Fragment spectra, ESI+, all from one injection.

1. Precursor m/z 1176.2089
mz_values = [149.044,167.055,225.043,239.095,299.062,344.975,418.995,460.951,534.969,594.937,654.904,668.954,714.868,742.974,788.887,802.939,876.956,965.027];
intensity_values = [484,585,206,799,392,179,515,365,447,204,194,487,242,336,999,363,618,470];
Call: Not annotated. RT 12.7 min.

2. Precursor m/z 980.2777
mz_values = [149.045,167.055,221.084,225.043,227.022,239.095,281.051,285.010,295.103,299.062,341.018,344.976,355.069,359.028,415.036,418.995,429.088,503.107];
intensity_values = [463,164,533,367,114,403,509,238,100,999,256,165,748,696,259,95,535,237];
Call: Not annotated. RT 13.0 min.

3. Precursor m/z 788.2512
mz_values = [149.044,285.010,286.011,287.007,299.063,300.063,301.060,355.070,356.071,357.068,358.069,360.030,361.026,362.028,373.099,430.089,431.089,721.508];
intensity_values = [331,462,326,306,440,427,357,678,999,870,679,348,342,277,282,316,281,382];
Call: No confident match or formula. RT 13.5 min.

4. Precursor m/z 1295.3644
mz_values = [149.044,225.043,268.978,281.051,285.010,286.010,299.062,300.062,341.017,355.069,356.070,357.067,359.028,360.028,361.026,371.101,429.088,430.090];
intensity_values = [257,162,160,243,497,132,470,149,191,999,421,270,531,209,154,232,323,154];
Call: No annotation. RT 12.2 min.

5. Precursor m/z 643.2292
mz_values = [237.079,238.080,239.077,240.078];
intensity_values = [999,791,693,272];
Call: Unknown. RT 12.9 min.

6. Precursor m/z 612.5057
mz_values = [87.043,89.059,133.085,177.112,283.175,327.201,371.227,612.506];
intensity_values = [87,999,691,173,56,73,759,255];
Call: Likely formula C32H66O9 ([M+NH4]+, ion C32H70NO9+). RT 11.3 min.
Structure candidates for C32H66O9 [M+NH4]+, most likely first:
  0.49 CCCCCCCCCCCCCCCCOCCOCCOCCOCCOCCOCCOCCOCCO
  0.03 CCCCCCCCCCCCCCC(C)OCCOCCOCCOCCOCCOCCOCCOCCO (in silico)
  0.48 not listed
Peak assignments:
  m/z 87.043 C4H7O2+
  m/z 283.175 C12H27O7+
  m/z 327.201 C14H31O8+
  m/z 371.227 C16H35O9+
  m/z 612.506 C32H70NO9+ precursor

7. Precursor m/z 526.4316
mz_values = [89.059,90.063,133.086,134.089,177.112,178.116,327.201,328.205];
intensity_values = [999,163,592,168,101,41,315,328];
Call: Likely formula C27H56O8 ([M+NH4]+, ion C27H60NO8+). RT 11.6 min.
Structure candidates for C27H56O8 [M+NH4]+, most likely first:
  0.18 CCCCCCCCCCCCCOCCOCCOCCOCCOCCOCCOCCO
  0.06 CCCCCCCCCCCC(C)OCCOCCOCCOCCOCCOCCOCCO (in silico)
  0.76 not listed
Peak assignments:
  m/z 327.201 C14H31O8+

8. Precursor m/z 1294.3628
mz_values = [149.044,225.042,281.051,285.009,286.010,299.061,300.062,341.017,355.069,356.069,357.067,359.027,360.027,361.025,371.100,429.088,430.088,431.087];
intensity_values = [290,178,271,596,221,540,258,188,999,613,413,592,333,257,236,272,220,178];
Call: No confident match or formula. RT 12.5 min.

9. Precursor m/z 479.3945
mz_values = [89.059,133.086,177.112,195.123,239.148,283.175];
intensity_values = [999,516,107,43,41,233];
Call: Likely formula C26H54O7 ([M+H]+, ion C26H55O7+). RT 11.4 min.
Structure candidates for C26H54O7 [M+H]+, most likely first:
  0.29 3,6,9,12,15,18-Hexaoxadotriacontan-1-ol, CCCCCCCCCCCCCCOCCOCCOCCOCCOCCOCCO
  0.05 CCCCCCCCCCCCC(C)OCCOCCOCCOCCOCCOCCO (in silico)
  0.66 not listed
Peak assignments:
  m/z 195.123 C8H19O5+
  m/z 239.148 C10H23O6+
  m/z 283.175 C12H27O7+

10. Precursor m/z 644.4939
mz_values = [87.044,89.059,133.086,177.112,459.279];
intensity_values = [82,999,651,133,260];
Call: Likely formula C32H66O11 ([M+NH4]+, ion C32H70NO11+). RT 13.8 min.
Structure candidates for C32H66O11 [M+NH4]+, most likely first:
  0.37 CCCCCCCCCCCCOCCOCCOCCOCCOCCOCCOCCOCCOCCOCCO
  0.06 CC(C)CC(C)CC(CC(C)C)OCCOCCOCCOCCOCCOCCOCCOCCOCCOCCO
  0.04 CCCCCCCCCCC(C)OCCOCCOCCOCCOCCOCCOCCOCCOCCOCCO (in silico)
  0.53 not listed
Peak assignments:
  m/z 87.044 C4H7O2+
  m/z 89.059 C4H9O2+
  m/z 177.112 C8H17O4+
  m/z 459.279 C20H43O11+

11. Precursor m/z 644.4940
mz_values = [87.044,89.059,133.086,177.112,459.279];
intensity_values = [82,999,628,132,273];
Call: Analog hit: Polidocanol | CCCCCCCCCCCCOCCOCCOCCOCCOCCOCCOCCOCCOCCO | [M+NH4]+ | delta +44.0262 | +C2H4O. So [M+NH4]+ of C32H66O11. The formula is firmer than the structure. RT 11.2 min.
Peak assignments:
  m/z 87.044 C4H7O2+
  m/z 89.059 C4H9O2+
  m/z 177.112 C8H17O4+
  m/z 459.279 C20H43O11+

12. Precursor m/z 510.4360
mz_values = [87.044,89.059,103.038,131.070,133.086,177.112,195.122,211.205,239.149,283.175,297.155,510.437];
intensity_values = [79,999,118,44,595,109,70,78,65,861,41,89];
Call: Likely formula C27H56O7 ([M+NH4]+, ion C27H60NO7+). RT 11.7 min.
Structure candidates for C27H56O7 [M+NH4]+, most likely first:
  0.36 CCCCCCCCCCCCCCCOCCOCCOCCOCCOCCOCCO
  0.07 CCCCCCCCCCCCCC(C)OCCOCCOCCOCCOCCOCCO (in silico)
  0.57 not listed
Peak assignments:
  m/z 87.044 C4H7O2+
  m/z 103.038 C4H7O3+
  m/z 131.070 C6H11O3+
  m/z 195.122 C8H19O5+
  m/z 211.205 C14H27O+
  m/z 239.149 C10H23O6+
  m/z 283.175 C12H27O7+
  m/z 510.437 C27H60NO7+ precursor

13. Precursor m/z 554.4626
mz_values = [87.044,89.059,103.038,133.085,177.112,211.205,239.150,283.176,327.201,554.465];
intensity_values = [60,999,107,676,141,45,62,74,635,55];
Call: Likely formula C29H60O8 ([M+NH4]+, ion C29H64NO8+). RT 11.7 min.
Structure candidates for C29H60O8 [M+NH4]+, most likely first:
  0.24 CCCCCCCCCCCCCCCOCCOCCOCCOCCOCCOCCOCCO
  0.06 CCCCCCCCCCCCCC(C)OCCOCCOCCOCCOCCOCCOCCO (in silico)
  0.70 not listed
Peak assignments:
  m/z 87.044 C4H7O2+
  m/z 103.038 C4H7O3+
  m/z 211.205 C14H27O+
  m/z 327.201 C14H31O8+
  m/z 554.465 C29H64NO8+ precursor

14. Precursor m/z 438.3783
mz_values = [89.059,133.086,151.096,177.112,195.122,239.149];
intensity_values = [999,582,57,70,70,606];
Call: Likely formula C23H48O6 ([M+NH4]+, ion C23H52NO6+). RT 12.5 min.
Structure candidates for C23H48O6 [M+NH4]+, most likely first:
  0.13 2-[2-[2-[2-(2-tridecoxyethoxy)ethoxy]ethoxy]ethoxy]ethanol, CCCCCCCCCCCCCOCCOCCOCCOCCOCCO
  0.08 CCCCCCCCCCCC(C)OCCOCCOCCOCCOCCO (in silico)
  0.03 CCCCCCCC(CCCCC)OCCOCCOCCOCCOCCO
  0.76 not listed
Peak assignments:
  m/z 151.096 C6H15O4+
  m/z 195.122 C8H19O5+
  m/z 239.149 C10H23O6+

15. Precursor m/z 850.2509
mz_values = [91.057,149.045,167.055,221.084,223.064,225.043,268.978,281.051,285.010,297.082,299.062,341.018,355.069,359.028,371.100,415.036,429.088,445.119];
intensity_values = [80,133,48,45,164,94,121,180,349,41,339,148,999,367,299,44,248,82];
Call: Unknown. RT 12.3 min.

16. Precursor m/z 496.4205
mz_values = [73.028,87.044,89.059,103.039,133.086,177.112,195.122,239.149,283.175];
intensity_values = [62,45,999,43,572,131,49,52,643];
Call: Likely formula C26H54O7 ([M+NH4]+, ion C26H58NO7+). Likely class: Organooxygen compounds. RT 11.2 min.
Structure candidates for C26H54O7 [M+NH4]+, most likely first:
  0.30 3,6,9,12,15,18-Hexaoxadotriacontan-1-ol, CCCCCCCCCCCCCCOCCOCCOCCOCCOCCOCCO
  0.07 CCCCCCCCCCCCC(C)OCCOCCOCCOCCOCCOCCO (in silico)
  0.63 not listed
Peak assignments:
  m/z 73.028 C3H5O2+
  m/z 87.044 C4H7O2+
  m/z 103.039 C4H7O3+
  m/z 195.122 C8H19O5+
  m/z 239.149 C10H23O6+
  m/z 283.175 C12H27O7+

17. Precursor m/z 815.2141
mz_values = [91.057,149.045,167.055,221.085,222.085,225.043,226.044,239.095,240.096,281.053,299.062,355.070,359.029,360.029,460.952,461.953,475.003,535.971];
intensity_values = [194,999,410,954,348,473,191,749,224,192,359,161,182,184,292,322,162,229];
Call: Unknown. RT 13.2 min.

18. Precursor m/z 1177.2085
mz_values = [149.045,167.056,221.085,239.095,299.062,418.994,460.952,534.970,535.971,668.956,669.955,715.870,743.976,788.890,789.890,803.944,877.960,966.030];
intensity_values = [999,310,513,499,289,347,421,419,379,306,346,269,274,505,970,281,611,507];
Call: Unassigned. RT 12.6 min.

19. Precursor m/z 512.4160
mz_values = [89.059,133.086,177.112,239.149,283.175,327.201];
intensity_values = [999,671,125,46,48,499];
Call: Likely formula C26H54O8 ([M+NH4]+, ion C26H58NO8+). RT 11.2 min.
Structure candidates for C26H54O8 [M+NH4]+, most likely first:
  0.30 Dodecylheptaglycol, CCCCCCCCCCCCOCCOCCOCCOCCOCCOCCOCCO
  0.05 CCCCCCCCCCC(C)OCCOCCOCCOCCOCCOCCOCCO (in silico)
  0.65 not listed
Peak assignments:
  m/z 89.059 C4H9O2+
  m/z 177.112 C8H17O4+
  m/z 239.149 C10H23O6+
  m/z 283.175 C12H27O7+
  m/z 327.201 C14H31O8+

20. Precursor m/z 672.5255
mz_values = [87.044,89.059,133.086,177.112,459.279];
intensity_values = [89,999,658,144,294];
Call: Likely formula C34H70O11 ([M+NH4]+, ion C34H74NO11+). RT 11.2 min.
Structure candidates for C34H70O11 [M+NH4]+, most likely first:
  0.28 CCCCCCCCCCCCCCOCCOCCOCCOCCOCCOCCOCCOCCOCCOCCO
  0.05 CCCCCCCCCCCCC(C)OCCOCCOCCOCCOCCOCCOCCOCCOCCOCCO (in silico)
  0.67 not listed
Peak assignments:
  m/z 87.044 C4H7O2+
  m/z 89.059 C4H9O2+
  m/z 177.112 C8H17O4+
  m/z 459.279 C20H43O11+

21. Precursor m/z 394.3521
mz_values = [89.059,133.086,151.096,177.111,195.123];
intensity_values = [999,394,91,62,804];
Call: Likely formula C21H44O5 ([M+NH4]+, ion C21H48NO5+). RT 12.9 min.
Structure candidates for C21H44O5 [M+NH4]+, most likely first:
  0.13 2-[2-[2-(2-tridecoxyethoxy)ethoxy]ethoxy]ethanol, CCCCCCCCCCCCCOCCOCCOCCOCCO
  0.06 2-[2-[2-(2-tridecan-7-yloxyethoxy)ethoxy]ethoxy]ethanol, CCCCCCC(CCCCCC)OCCOCCOCCOCCO
  0.04 CCCCCCCCCCCC(C)OCCOCCOCCOCCO (in silico)
  0.77 not listed
Peak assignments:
  m/z 151.096 C6H15O4+
  m/z 195.123 C8H19O5+

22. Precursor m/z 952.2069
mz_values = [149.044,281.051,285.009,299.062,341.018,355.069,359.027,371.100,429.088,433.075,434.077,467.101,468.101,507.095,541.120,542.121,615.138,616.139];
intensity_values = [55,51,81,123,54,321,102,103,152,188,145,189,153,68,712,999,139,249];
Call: No annotation. RT 12.2 min.

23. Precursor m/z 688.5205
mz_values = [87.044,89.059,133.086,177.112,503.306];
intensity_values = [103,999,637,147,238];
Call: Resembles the [M+NH4]+ spectrum of Polidocanol (CCCCCCCCCCCCOCCOCCOCCOCCOCCOCCOCCOCCOCCO, m/z 600.4681); the precursor differs by +C4H8O2. Ion C34H74NO12+, neutral C34H70O12. The formula is firmer than the structure. RT 11.5 min.
Peak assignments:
  m/z 87.044 C4H7O2+
  m/z 89.059 C4H9O2+
  m/z 177.112 C8H17O4+
  m/z 503.306 C22H47O12+

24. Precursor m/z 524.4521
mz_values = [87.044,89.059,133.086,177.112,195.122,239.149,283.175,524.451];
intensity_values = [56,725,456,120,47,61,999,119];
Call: Likely formula C28H58O7 ([M+NH4]+, ion C28H62NO7+). RT 11.4 min.
Structure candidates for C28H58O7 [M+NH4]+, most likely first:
  0.45 CCCCCCCCCCCCCCCCOCCOCCOCCOCCOCCOCCO
  0.04 CCCCCCCCCCCCCCC(C)OCCOCCOCCOCCOCCOCCO (in silico)
  0.51 not listed
Peak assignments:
  m/z 87.044 C4H7O2+
  m/z 195.122 C8H19O5+
  m/z 239.149 C10H23O6+
  m/z 283.175 C12H27O7+
  m/z 524.451 C28H62NO7+ precursor

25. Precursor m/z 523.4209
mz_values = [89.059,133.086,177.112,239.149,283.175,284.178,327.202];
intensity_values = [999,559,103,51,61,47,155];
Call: Likely formula C28H58O8 ([M+H]+, ion C28H59O8+). RT 11.4 min.
Structure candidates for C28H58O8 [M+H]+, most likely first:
  0.40 CCCCCCCCCCCCCCOCCOCCOCCOCCOCCOCCOCCO
  0.04 CCCCCCCCCCCCC(C)OCCOCCOCCOCCOCCOCCOCCO (in silico)
  0.56 not listed
Peak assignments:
  m/z 283.175 C12H27O7+
  m/z 327.202 C14H31O8+

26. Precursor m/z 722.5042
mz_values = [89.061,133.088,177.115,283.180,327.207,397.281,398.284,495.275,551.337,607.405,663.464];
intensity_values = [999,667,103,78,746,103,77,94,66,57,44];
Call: No confident match or formula. RT 13.2 min.

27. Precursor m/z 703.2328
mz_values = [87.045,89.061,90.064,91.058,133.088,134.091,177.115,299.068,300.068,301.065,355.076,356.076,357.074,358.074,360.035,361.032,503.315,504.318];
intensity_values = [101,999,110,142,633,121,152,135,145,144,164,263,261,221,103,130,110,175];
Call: No confident match or formula. RT 13.3 min.

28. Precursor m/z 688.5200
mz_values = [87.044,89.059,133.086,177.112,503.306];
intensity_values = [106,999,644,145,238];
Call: Likely formula C34H70O12 ([M+NH4]+, ion C34H74NO12+). Likely class: Organooxygen compounds. RT 11.9 min.
Structure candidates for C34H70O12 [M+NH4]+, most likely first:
  0.36 CCCCCCCCCCCCOCCOCCOCCOCCOCCOCCOCCOCCOCCOCCOCCO
  0.04 CCCCCCCCCCC(C)OCCOCCOCCOCCOCCOCCOCCOCCOCCOCCOCCO (in silico)
  0.60 not listed
Peak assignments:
  m/z 87.044 C4H7O2+
  m/z 89.059 C4H9O2+
  m/z 177.112 C8H17O4+
  m/z 503.306 C22H47O12+

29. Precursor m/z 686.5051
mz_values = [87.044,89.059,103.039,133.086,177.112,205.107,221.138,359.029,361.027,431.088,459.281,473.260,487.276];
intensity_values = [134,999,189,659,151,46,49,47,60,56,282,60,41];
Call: Likely formula C34H68O12 ([M+NH4]+, ion C34H72NO12+). RT 11.2 min.
Structure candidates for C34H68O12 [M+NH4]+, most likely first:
  0.48 CCCCCCCCCCCCCC(=O)OCCOCCOCCOCCOCCOCCOCCOCCOCCOCCO
  0.03 CCCCCCCCCCCCCCOCCOCCOCCOCCOCCOCCOCCOCCOCCOCC(=O)O
  0.49 not listed
Peak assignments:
  m/z 87.044 C4H7O2+
  m/z 89.059 C4H9O2+
  m/z 103.039 C4H7O3+
  m/z 177.112 C8H17O4+
  m/z 205.107 C9H17O5+
  m/z 221.138 C10H21O5+

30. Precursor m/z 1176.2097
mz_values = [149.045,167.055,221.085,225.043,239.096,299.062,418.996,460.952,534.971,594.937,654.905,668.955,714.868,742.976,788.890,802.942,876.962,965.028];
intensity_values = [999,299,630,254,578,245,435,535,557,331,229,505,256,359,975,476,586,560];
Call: No annotation. RT 13.3 min.

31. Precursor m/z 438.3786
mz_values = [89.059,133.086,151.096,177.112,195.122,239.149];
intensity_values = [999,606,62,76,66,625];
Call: Likely formula C23H48O6 ([M+NH4]+, ion C23H52NO6+). RT 12.9 min.
Structure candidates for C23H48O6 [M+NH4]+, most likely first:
  0.13 2-[2-[2-[2-(2-tridecoxyethoxy)ethoxy]ethoxy]ethoxy]ethanol, CCCCCCCCCCCCCOCCOCCOCCOCCOCCO
  0.08 CCCCCCCCCCCC(C)OCCOCCOCCOCCOCCO (in silico)
  0.03 CCCCCCCC(CCCCC)OCCOCCOCCOCCOCCO
  0.76 not listed
Peak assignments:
  m/z 151.096 C6H15O4+
  m/z 195.122 C8H19O5+
  m/z 239.149 C10H23O6+

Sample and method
Mass spectrometer: Orbitrap ID-X
Preparation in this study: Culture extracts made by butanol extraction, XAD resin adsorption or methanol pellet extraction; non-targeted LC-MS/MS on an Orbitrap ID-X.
Run details: run type: standard; method: Orbitrap ID-X LC-MS/MS
Project: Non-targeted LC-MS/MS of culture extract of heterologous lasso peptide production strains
